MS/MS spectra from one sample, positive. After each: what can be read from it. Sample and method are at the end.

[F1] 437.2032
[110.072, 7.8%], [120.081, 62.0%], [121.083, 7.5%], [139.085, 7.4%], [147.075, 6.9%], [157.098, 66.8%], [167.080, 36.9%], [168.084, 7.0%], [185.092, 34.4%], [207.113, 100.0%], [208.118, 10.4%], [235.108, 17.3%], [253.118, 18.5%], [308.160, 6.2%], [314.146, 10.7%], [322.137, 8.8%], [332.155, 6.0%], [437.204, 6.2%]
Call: Likely formula C20H28N4O7 ([M+H]+, ion C20H29N4O7+). Likely class: Polypeptides. (p = 0.92). Retention 150 s.
Fragment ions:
110.072 C5H8N3+
120.081 C8H10N+
139.085 C7H11N2O+
147.075 C5H11N2O3+
157.098 C7H13N2O2+
167.080 C8H11N2O2+
185.092 C8H13N2O3+
207.113 C11H15N2O2+
235.108 C12H15N2O3+
253.118 C12H17N2O4+
308.160 C15H22N3O4+
322.137 C15H20N3O5+
437.204 C20H29N4O7+ (precursor)
Candidates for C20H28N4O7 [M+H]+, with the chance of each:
19% O=C(O)C(CO)NC(=O)C(Cc1ccccc1)NC(=O)C(CO)NC(=O)C1CCCN1 (in silico)
81% none of these

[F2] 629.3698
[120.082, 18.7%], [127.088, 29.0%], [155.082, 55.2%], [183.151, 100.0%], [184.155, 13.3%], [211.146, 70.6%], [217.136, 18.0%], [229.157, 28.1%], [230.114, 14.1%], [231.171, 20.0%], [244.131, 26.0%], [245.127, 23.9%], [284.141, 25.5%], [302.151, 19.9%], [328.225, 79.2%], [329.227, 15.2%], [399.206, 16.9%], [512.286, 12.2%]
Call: Likely formula C32H48N6O7 ([M+H]+, ion C32H49N6O7+). Likely class: Polypeptides. (p = 0.96). Retention 239 s.
Fragment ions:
120.082 C8H10N+
127.088 C6H11N2O+
155.082 C7H11N2O2+
183.151 C10H19N2O+
211.146 C11H19N2O2+
230.114 C9H16N3O4+
231.171 C11H23N2O3+
302.151 C16H20N3O3+
399.206 C21H27N4O4+
512.286 C27H38N5O5+
Candidates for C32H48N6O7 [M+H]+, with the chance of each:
44% CCC(C)C(NC(=O)C1CCCN1C(=O)C(Cc1ccccc1)NC(=O)C1CCCN1C(=O)CN)C(=O)NC(C(=O)O)C(C)C
7% CC(C)CC(NC(=O)C1CCCN1C(=O)C(Cc1ccccc1)NC(=O)C1CCCN1C(=O)CN)C(=O)NC(C(=O)O)C(C)C (in silico)
49% none of these

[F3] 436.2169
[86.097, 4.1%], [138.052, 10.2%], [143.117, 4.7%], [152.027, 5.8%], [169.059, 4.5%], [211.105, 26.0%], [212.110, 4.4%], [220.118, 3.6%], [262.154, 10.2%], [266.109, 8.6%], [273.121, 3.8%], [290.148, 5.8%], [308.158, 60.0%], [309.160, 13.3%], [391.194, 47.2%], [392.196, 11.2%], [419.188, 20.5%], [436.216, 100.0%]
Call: Likely formula C18H31N5O6 ([M+Na]+, ion C18H31N5NaO6+). Likely class: Polypeptides. (p = 0.95). Retention 117 s.
Fragment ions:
86.097 C5H12N+
143.117 C7H15N2O+
391.194 C17H28N4NaO5+ loss of CH3NO
419.188 C18H28N4NaO6+ loss of NH3
436.216 C18H31N5NaO6+ (precursor)
Candidates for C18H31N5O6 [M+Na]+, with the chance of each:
7% CC(C)CC(N)C(=O)NCC(=O)N1CCCC1C(=O)NC(CCC(N)=O)C(=O)O (in silico)
3% CCC(C)C(N)C(=O)NCC(=O)N1CCCC1C(=O)NC(CCC(N)=O)C(=O)O (in silico)
90% none of these

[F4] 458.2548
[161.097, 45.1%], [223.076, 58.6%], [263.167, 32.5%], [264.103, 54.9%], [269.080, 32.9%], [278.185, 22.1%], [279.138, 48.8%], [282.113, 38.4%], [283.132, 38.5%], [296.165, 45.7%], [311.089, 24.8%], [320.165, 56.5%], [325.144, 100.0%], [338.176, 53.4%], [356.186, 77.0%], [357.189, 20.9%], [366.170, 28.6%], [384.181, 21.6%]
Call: Likely formula C26H35NO6 ([M+H]+, ion C26H36NO6+). (p = 0.91). Retention 282 s.
Fragment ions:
161.097 C11H13O+
223.076 C15H11O2+
269.080 C16H13O4+
279.138 C19H19O2+
282.113 C17H16NO3+
283.132 C18H19O3+
296.165 C19H22NO2+
325.144 C20H21O4+
338.176 C21H24NO3+
356.186 C21H26NO4+
384.181 C22H26NO5+ loss of C4H10O

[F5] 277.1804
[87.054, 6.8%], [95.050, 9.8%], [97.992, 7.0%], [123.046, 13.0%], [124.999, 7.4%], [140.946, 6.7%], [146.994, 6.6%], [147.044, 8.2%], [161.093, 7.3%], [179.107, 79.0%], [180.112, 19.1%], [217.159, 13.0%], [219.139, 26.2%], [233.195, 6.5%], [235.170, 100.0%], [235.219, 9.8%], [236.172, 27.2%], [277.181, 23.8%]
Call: Ion formula C17H25O3+; adduct and structure open. (p = 0.93). Retention 368 s.
Fragment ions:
95.050 C6H7O+
123.046 C7H7O2+
147.044 C9H7O2+
179.107 C11H15O2+ loss of C6H10O
217.159 C15H21O+ loss of C2H4O2
219.139 C14H19O2+ loss of C3H6O
235.170 C15H23O2+ loss of C2H2O
277.181 C17H25O3+ (precursor)

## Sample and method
Source given for the study: environmental samples
Acquired on: maXis
Preparation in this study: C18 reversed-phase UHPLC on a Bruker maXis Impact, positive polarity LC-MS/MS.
Material: bacterial isolate
Setting: cave
Project: Cave Bacteria Metabolic Profiling
